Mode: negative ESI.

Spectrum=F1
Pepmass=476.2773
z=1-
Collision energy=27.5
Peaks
mz 91.974 abund 3
mz 196.040 abund 2
mz 214.049 abund 3
mz 279.233 abund 100 <C18H31O2->
mz 476.279 abund 2 <C23H43NO7P- (precursor)>
$$$$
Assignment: Likely formula C23H44NO7P ([M-H]-, ion C23H43NO7P-). Estimated probability 1.00. RT 155 s.

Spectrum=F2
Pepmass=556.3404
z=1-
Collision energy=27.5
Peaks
mz 91.975 abund 5
mz 168.044 abund 2
mz 224.070 abund 17 <C7H15NO5P->
mz 242.079 abund 4
mz 281.249 abund 19 <C18H33O2->
mz 287.274 abund 3
mz 295.179 abund 2
mz 331.264 abund 100 <C22H35O2->
mz 460.341 abund 2
mz 506.323 abund 5 <C25H49NO7P- (loss of C4H2)>
$$$$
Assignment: Likely formula C29H52NO7P ([M-H]-, ion C29H51NO7P-). Likely class: Glycerophospholipids. Estimated probability 0.91. RT 197 s.
Ranked candidates for C29H52NO7P [M-H]-: 0.14 CCCCCC=CCC=CCC=CCC=CCCCCCC(=O)OCC(O)COP(=O)(O)OCCN(C)C (in silico); 0.86 none of these

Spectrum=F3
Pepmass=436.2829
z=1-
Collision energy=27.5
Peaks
mz 70.065 abund 4
mz 78.959 abund 12 <O3P->
mz 91.976 abund 8
mz 140.013 abund 18 <C2H7NO4P->
mz 150.958 abund 5
mz 196.039 abund 58 <C5H11NO5P->
mz 213.147 abund 4
mz 239.238 abund 20 <C16H31O->
mz 375.232 abund 8 <C19H36O5P- (loss of C2H7NO)>
mz 436.285 abund 100 <C21H43NO6P- (precursor)>
$$$$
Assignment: Composition C21H43NO6P-; not identified further. Likely class: Glycerophospholipids. Estimated probability 1.00. RT 222 s.

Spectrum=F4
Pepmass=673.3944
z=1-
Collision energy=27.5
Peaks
mz 59.014 abund 11 <C2H3O2->
mz 75.009 abund 13 <C2H3O3->
mz 85.030 abund 21 <C4H5O2->
mz 91.975 abund 22
mz 99.010 abund 11 <C4H3O3->
mz 113.026 abund 91 <C5H5O3->
mz 163.078 abund 12 <C10H11O2->
mz 175.026 abund 14 <C6H7O6->
mz 429.373 abund 14
mz 605.407 abund 100
$$$$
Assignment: Likely formula C35H58O8 ([M-H+HCOONa]-, ion C36H58NaO10-). This ion alone may not settle the call. Estimated probability 0.90. RT 341 s.

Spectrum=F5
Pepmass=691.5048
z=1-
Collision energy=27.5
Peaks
mz 50.057 abund 10
mz 51.928 abund 9
mz 91.975 abund 14
mz 112.987 abund 17 <C4HO4->
mz 168.044 abund 33 <C4H11NO4P->
mz 182.988 abund 12
mz 351.251 abund 13
mz 532.297 abund 12
mz 629.261 abund 13
mz 631.484 abund 100 <C34H68N2O6P- (loss of C2H4O2)>
$$$$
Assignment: [M+HCOO]- of SM 30:1;O2, C35H71N2O6P. Estimated probability 0.92. RT 348 s.

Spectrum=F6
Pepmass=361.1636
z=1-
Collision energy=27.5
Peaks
mz 71.014 abund 12 <C3H3O2->
mz 91.975 abund 13
mz 140.098 abund 7
mz 186.941 abund 7
mz 220.147 abund 10 <C14H20O2-•>
mz 221.155 abund 63 <C14H21O2->
mz 224.894 abund 7
mz 236.106 abund 100 <C13H16O4-•>
mz 293.177 abund 33 <C17H25O4- (loss of CHNaO2)>
mz 347.178 abund 8
$$$$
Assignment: Composition C18H26NaO6-; not identified further. This ion alone may not settle the call. Estimated probability 0.91. RT 353 s.

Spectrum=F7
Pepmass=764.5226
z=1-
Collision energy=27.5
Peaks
mz 91.976 abund 45
mz 137.855 abund 11
mz 138.936 abund 12
mz 152.997 abund 25 <C3H6O5P->
mz 168.044 abund 12 <C4H11NO4P->
mz 277.217 abund 79 <C18H29O2->
mz 279.233 abund 79 <C18H31O2->
mz 288.867 abund 13
mz 303.233 abund 100 <C20H31O2->
$$$$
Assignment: Likely formula C43H76NO8P ([M-H]-, ion C43H75NO8P-). Likely class: Glycerophospholipids. Estimated probability 0.97. RT 431 s.
Ranked candidates for C43H76NO8P [M-H]-: 0.30 CCC=CCC=CCC=CCCCCCCCC(=O)OCC(COP(=O)(O)OCCN(C)C)OC(=O)CCCCCCCC=CCC=CCCCCC; 0.70 none of these

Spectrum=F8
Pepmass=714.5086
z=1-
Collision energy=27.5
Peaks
mz 60.092 abund 11
mz 91.974 abund 19
mz 190.215 abund 15
mz 253.218 abund 29 <C16H29O2->
mz 279.233 abund 100 <C18H31O2->
mz 372.336 abund 19
mz 468.254 abund 15
$$$$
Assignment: Composition C39H73NO8P-; not identified further. This ion alone may not settle the call. Estimated probability 0.92. RT 439 s.

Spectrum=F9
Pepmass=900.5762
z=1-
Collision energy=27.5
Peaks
mz 91.973 abund 3
mz 91.979 abund 2
mz 168.044 abund 7 <C4H11NO4P->
mz 224.070 abund 3
mz 259.243 abund 7 <C19H31->
mz 285.258 abund 8 <C21H33->
mz 303.233 abund 100 <C20H31O2->
mz 329.249 abund 36 <C22H33O2->
mz 554.326 abund 5 <C29H49NO7P->
mz 840.557 abund 4
$$$$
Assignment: phosphatidylcholine; PC 20:4_22:5; C50H82NO8P; [M+HCOO]-. Double-bond positions are not determined. RT 480 s.

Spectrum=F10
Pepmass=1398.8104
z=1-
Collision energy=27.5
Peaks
mz 101.025 abund 11 <C4H5O3->
mz 113.026 abund 11 <C5H5O3->
mz 158.047 abund 21 <C6H8NO4->
mz 306.083 abund 99 <C11H16NO9->
mz 321.355 abund 10 <C23H45->
mz 726.587 abund 19
mz 880.326 abund 11 <C29H58N3O27->
mz 888.634 abund 17
mz 1091.714 abund 23
mz 1398.820 abund 100 <C67H120N3O27- (precursor)>
$$$$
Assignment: Likely formula C67H121N3O27 ([M-H]-, ion C67H120N3O27-). Likely class: Sphingolipids. Estimated probability 0.93. RT 524 s.
Ranked candidates for C67H121N3O27 [M-H]-: 0.50 CCCCCCCCCCCCCC=CC(O)C(COC1OC(CO)C(OC2OC(CO)C(OC3OC(CO)C(O)C(O)C3NC(C)=O)C(OC3(C(=O)O)CC(O)C(NC(=O)CO)C(C(O)C(O)CO)O3)C2O)C(O)C1O)NC(=O)CCCCCCCCCCCCCCCCC; 0.04 GM2 t18:0/18:1, CCCCCCCCC=CCCCCCCCC(=O)NC(COC1OC(CO)C(OC2OC(CO)C(OC3OC(CO)C(O)C(O)C3NC(C)=O)C(OC3(C(=O)O)CC(O)C(NC(C)=O)C(C(O)C(O)CO)O3)C2O)C(O)C1O)C(O)C(O)CCCCCCCCCCCCCC; 0.46 none of these

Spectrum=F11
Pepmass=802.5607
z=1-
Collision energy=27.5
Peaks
mz 91.974 abund 3
mz 168.044 abund 4 <C4H11NO4P->
mz 224.070 abund 2
mz 253.218 abund 42 <C16H29O2->
mz 255.233 abund 15 <C16H31O2->
mz 279.233 abund 45 <C18H31O2->
mz 281.249 abund 100 <C18H33O2->
mz 478.295 abund 3
mz 480.312 abund 1
mz 742.539 abund 7 <C41H77NO8P- (loss of C2H4O2)>
$$$$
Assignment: Level 3: PC 34:2 | C42H80NO8P | [M+HCOO]-. Only the total of carbons and double bonds is known. RT 527 s.

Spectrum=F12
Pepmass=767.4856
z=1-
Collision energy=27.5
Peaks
mz 168.044 abund 10 <C8H8O4-•>
mz 224.070 abund 7
mz 255.233 abund 61 <C16H31O2->
mz 256.237 abund 40
mz 259.244 abund 11 <C19H31->
mz 260.247 abund 7
mz 303.233 abund 100 <C20H31O2->
mz 304.237 abund 85
mz 480.309 abund 5
mz 481.314 abund 5 <C27H46O5P->
$$$$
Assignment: Composition C42H72O10P-; not identified further. Likely class: Glycerophospholipids. Estimated probability 0.97. RT 535 s.

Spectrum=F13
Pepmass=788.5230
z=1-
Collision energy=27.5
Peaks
mz 91.973 abund 96
mz 91.980 abund 39
mz 109.118 abund 14
mz 235.155 abund 14 <C11H23O5->
mz 279.233 abund 25 <C18H31O2->
mz 281.249 abund 100 <C18H33O2->
mz 283.244 abund 48 <C21H31->
mz 327.232 abund 64
mz 478.298 abund 18
mz 614.922 abund 17
$$$$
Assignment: Likely formula C45H76NO8P ([M-H]-, ion C45H75NO8P-). Likely class: Glycerophospholipids. Estimated probability 0.96. RT 542 s.

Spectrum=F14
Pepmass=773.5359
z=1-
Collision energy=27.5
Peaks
mz 91.977 abund 28
mz 94.049 abund 4
mz 152.997 abund 6 <C3H6O5P->
mz 255.234 abund 11 <C16H31O2->
mz 279.233 abund 38 <C18H31O2->
mz 280.236 abund 14
mz 281.249 abund 100 <C18H33O2->
mz 283.265 abund 16 <C18H35O2->
mz 359.786 abund 4
mz 773.527 abund 11 <C42H78O10P- (precursor)>
$$$$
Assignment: Lipid: PG 18:1_18:1 (C42H79O10P, [M-H]-). Double-bond positions are not determined. RT 552 s.

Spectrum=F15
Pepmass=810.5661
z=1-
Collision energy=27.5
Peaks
mz 78.959 abund 2
mz 91.973 abund 2
mz 168.044 abund 2
mz 205.197 abund 2
mz 259.243 abund 8 <C19H31->
mz 283.264 abund 5 <C18H35O2->
mz 303.233 abund 100 <C20H31O2->
mz 446.306 abund 5 <C23H45NO5P->
mz 464.315 abund 16 <C23H47NO6P->
mz 750.544 abund 6 <C43H77NO7P- (loss of C2H4O2)>
$$$$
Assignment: Likely formula C44H80NO7P ([M+HCOO]-, ion C45H81NO9P-). Likely class: Glycerophospholipids. Estimated probability 0.96. RT 589 s.

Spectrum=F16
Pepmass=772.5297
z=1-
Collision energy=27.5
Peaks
mz 91.974 abund 38
mz 117.073 abund 11
mz 140.013 abund 17 <C2H7NO4P->
mz 229.198 abund 15 <C17H25->
mz 242.971 abund 11
mz 283.243 abund 75 <C21H31->
mz 327.234 abund 100
mz 402.786 abund 13
mz 444.291 abund 21 <C23H43NO5P->
mz 462.300 abund 59
$$$$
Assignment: Composition C45H75NO7P-; not identified further. Likely class: Glycerophospholipids. Estimated probability 1.00. RT 589 s.

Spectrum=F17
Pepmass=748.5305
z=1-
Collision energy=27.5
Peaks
mz 59.014 abund 5 <C2H3O2->
mz 91.976 abund 14
mz 125.015 abund 4
mz 229.197 abund 12 <C17H25->
mz 283.243 abund 61 <C21H31->
mz 327.194 abund 6 <C14H32O6P->
mz 327.233 abund 100
mz 327.270 abund 6 <C23H35O->
mz 420.288 abund 21 <C21H43NO5P->
mz 438.299 abund 48 <C21H45NO6P->
$$$$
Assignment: Composition C43H75NO7P-; not identified further. Likely class: Glycerophospholipids. Estimated probability 1.00. RT 602 s.

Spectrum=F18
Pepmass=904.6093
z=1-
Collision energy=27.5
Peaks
mz 91.974 abund 20
mz 162.138 abund 6
mz 229.862 abund 6
mz 285.258 abund 28 <C21H33->
mz 307.265 abund 53 <C20H35O2->
mz 329.249 abund 100 <C22H33O2->
mz 532.343 abund 10 <C27H51NO7P->
mz 694.209 abund 7
mz 843.066 abund 7
mz 844.593 abund 10
$$$$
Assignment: phosphatidylcholine; PC 20:2_22:5; C50H86NO8P; [M+HCOO]-. RT 602 s.

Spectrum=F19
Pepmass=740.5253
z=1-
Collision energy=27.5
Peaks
mz 91.977 abund 40
mz 100.086 abund 11
mz 255.233 abund 30 <C16H31O2->
mz 277.088 abund 15 <C18H13O3->
mz 279.234 abund 74 <C18H31O2->
mz 281.250 abund 42 <C18H33O2->
mz 305.250 abund 100 <C20H33O2->
mz 357.891 abund 13
mz 410.389 abund 13
mz 639.369 abund 15
$$$$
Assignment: Likely formula C41H76NO8P ([M-H]-, ion C41H75NO8P-). Likely class: Glycerophospholipids. Estimated probability 0.95. RT 606 s.

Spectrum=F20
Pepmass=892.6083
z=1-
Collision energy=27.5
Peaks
mz 89.025 abund 35 <C3H5O3->
mz 91.973 abund 57
mz 283.239 abund 23
mz 283.268 abund 84
mz 303.234 abund 22 <C20H31O2->
mz 305.332 abund 14
mz 327.232 abund 100
mz 361.369 abund 15
mz 508.343 abund 14
mz 818.579 abund 13
$$$$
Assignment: PC 18:0_22:6, C48H84NO8P, [M+CH3COO]-; phosphatidylcholine by its class-specific fragments. Double-bond positions are not determined. RT 623 s.

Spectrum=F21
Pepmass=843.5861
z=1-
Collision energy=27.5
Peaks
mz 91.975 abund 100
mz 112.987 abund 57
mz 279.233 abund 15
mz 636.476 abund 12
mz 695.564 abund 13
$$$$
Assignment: Composition C43H85N2NaO10P-; not identified further. This ion alone may not settle the call. Estimated probability 0.96. RT 631 s.

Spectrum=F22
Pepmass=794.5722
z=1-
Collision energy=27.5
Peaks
mz 91.973 abund 7
mz 91.979 abund 6
mz 168.045 abund 6 <C4H11NO4P->
mz 224.070 abund 7 <C7H15NO5P->
mz 255.233 abund 21
mz 259.243 abund 9 <C19H31->
mz 281.249 abund 61
mz 283.265 abund 63 <C18H35O2->
mz 303.233 abund 100 <C20H31O2->
mz 508.339 abund 7
$$$$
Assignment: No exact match. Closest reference: PE 38:4 ([M-H]- 766.5392), shifted by +28.0313 (+C2H4). That gives C45H82NO8P ([M-H]-). Treat the relationship as a lead only. RT 641 s.

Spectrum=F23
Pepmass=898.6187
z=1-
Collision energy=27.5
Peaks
mz 89.025 abund 100 <C3H5O3->
mz 91.972 abund 6
mz 91.979 abund 5
mz 112.075 abund 2
mz 112.987 abund 17
mz 283.266 abund 7 <C18H35O2->
mz 303.234 abund 16 <C20H31O2->
mz 304.327 abund 2
mz 576.900 abund 2
mz 621.470 abund 2
$$$$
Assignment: Composition C49H89NO11P-; not identified further. This ion alone may not settle the call. Estimated probability 0.93. RT 645 s.

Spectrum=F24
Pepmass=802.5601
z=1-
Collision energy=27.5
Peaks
mz 78.065 abund 9
mz 91.974 abund 37
mz 94.944 abund 9
mz 255.233 abund 33 <C16H31O2->
mz 270.843 abund 10
mz 279.233 abund 100 <C18H31O2->
mz 450.169 abund 11 <C19H31O10P-•>
mz 666.876 abund 11
mz 676.187 abund 12
mz 742.548 abund 14
$$$$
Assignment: phosphatidylcholine; PC 16:0_18:2; C42H80NO8P; [M+HCOO]-. RT 683 s.

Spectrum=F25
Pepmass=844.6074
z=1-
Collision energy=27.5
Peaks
mz 59.014 abund 7 <C2H3O2->
mz 91.973 abund 19
mz 189.821 abund 5
mz 279.233 abund 100 <C18H31O2->
mz 283.265 abund 26 <C18H35O2->
mz 303.232 abund 6 <C20H31O2->
mz 407.033 abund 5
mz 495.082 abund 5
mz 508.343 abund 7 <C25H51NO7P->
mz 643.126 abund 8
$$$$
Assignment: Composition C46H87NO10P-; not identified further. Likely class: Glycerophospholipids. Estimated probability 1.00. RT 689 s.

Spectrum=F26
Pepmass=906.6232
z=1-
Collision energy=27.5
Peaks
mz 91.973 abund 35
mz 91.980 abund 18
mz 207.772 abund 12
mz 252.001 abund 11
mz 285.259 abund 28 <C21H33->
mz 309.280 abund 67 <C20H37O2->
mz 329.249 abund 100 <C22H33O2->
mz 355.267 abund 16 <C24H35O2->
mz 534.357 abund 14 <C27H53NO7P->
mz 831.027 abund 12
$$$$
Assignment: Composition C51H89NO10P-; not identified further. Likely class: Glycerophospholipids. Estimated probability 0.97. RT 705 s.

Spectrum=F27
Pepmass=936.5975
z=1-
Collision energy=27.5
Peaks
mz 78.990 abund 7
mz 91.974 abund 54
mz 112.987 abund 100 <C2H2NaO4->
mz 328.781 abund 9
mz 340.121 abund 8 <C19H18NO5->
mz 397.905 abund 7
mz 399.398 abund 8
mz 558.340 abund 8
mz 620.118 abund 8
$$$$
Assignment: Composition C49H88NNaO12P-; not identified further. This ion alone may not settle the call. Estimated probability 0.97. RT 721 s.

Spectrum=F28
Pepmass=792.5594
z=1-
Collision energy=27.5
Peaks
mz 140.013 abund 10 <C2H7NO4P->
mz 196.039 abund 6 <C5H11NO5P->
mz 231.212 abund 8 <C17H27->
mz 255.233 abund 16 <C16H31O2->
mz 256.237 abund 13
mz 257.239 abund 6
mz 283.264 abund 78 <C18H35O2->
mz 285.259 abund 28 <C21H33->
mz 329.249 abund 100 <C22H33O2->
mz 480.310 abund 9 <C23H47NO7P->
$$$$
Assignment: phosphatidylethanolamine; PE 18:0_22:5; C45H80NO8P; [M-H]-. Double-bond positions are not determined. RT 731 s.

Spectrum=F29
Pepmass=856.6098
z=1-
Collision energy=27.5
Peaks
mz 91.973 abund 6
mz 91.979 abund 5
mz 175.141 abund 3
mz 224.071 abund 3
mz 283.264 abund 38 <C18H35O2->
mz 303.235 abund 4
mz 304.237 abund 4
mz 305.249 abund 100 <C20H33O2->
mz 508.340 abund 4 <C25H51NO7P->
$$$$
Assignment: Likely formula C46H86NO8P ([M+HCOO]-, ion C47H87NO10P-). Estimated probability 0.97. RT 742 s.

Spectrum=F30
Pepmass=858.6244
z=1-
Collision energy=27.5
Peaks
mz 91.977 abund 26
mz 168.044 abund 11 <C4H11NO4P->
mz 279.234 abund 31 <C18H31O2->
mz 281.250 abund 21 <C18H33O2->
mz 283.265 abund 33 <C18H35O2->
mz 307.265 abund 100 <C20H35O2->
mz 309.280 abund 11 <C20H37O2->
mz 311.296 abund 9 <C20H39O2->
mz 508.333 abund 4
mz 798.646 abund 28
$$$$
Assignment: [M+HCOO]- of PC 38:2, C46H88NO8P. Estimated probability 0.94. RT 787 s.

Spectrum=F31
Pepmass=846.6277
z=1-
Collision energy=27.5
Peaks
mz 91.976 abund 33
mz 221.264 abund 8
mz 281.248 abund 100 <C18H33O2->
mz 283.264 abund 15 <C18H35O2->
mz 295.264 abund 40 <C19H35O2->
mz 297.279 abund 33 <C19H37O2->
mz 331.265 abund 96 <C22H35O2->
mz 446.301 abund 9
mz 544.489 abund 8 <C32H67NO3P->
mz 786.610 abund 9
$$$$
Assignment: Fragments are those of a phosphatidylcholine. Mass fits PC 37:1, C45H88NO8P, as [M+HCOO]-. RT 847 s.

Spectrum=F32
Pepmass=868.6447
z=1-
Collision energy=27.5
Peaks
mz 86.898 abund 6
mz 91.973 abund 12
mz 91.979 abund 12
mz 227.965 abund 6
mz 303.233 abund 100 <C20H31O2->
mz 504.381 abund 12 <C27H55NO5P->
mz 522.395 abund 13 <C27H57NO6P->
mz 609.679 abund 9
mz 808.619 abund 10 <C47H87NO7P- (loss of C2H4O2)>
mz 863.102 abund 8
$$$$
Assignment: Composition C49H91NO9P-; not identified further. Estimated probability 0.99. RT 903 s.

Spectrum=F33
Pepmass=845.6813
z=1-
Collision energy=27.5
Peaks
mz 75.015 abund 5
mz 78.960 abund 12 <O3P->
mz 90.049 abund 5
mz 91.975 abund 24
mz 96.871 abund 5
mz 168.044 abund 45 <C4H11NO4P->
mz 198.894 abund 5
mz 351.056 abund 5
mz 785.656 abund 100 <C45H90N2O6P- (loss of C2H4O2)>
mz 785.787 abund 9
$$$$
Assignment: Composition C47H94N2O8P-; not identified further. Likely class: Sphingolipids. Estimated probability 0.91. RT 988 s.

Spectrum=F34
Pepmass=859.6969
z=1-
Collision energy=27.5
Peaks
mz 78.959 abund 12 <O3P->
mz 91.976 abund 37
mz 118.127 abund 8
mz 168.044 abund 34 <C4H11NO4P->
mz 229.940 abund 8
mz 276.813 abund 8
mz 325.077 abund 9
mz 784.906 abund 9
mz 799.668 abund 100 <C46H92N2O6P- (loss of C2H4O2)>
mz 811.339 abund 9
$$$$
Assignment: Composition C48H96N2O8P-; not identified further. Estimated probability 0.99. RT 1053 s.

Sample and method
Source: Mus musculus
Mass spectrometer: Thermo Q Exactive Orbitrap
Medium: high-fat diet
Treatment: vehicle
Material: blood plasma
This injection: sample source: Plasma; diet: HFD; chromatography: Reversed phase; Thermo Acclaim C30 (150 x 2.1mm,3um)
Project: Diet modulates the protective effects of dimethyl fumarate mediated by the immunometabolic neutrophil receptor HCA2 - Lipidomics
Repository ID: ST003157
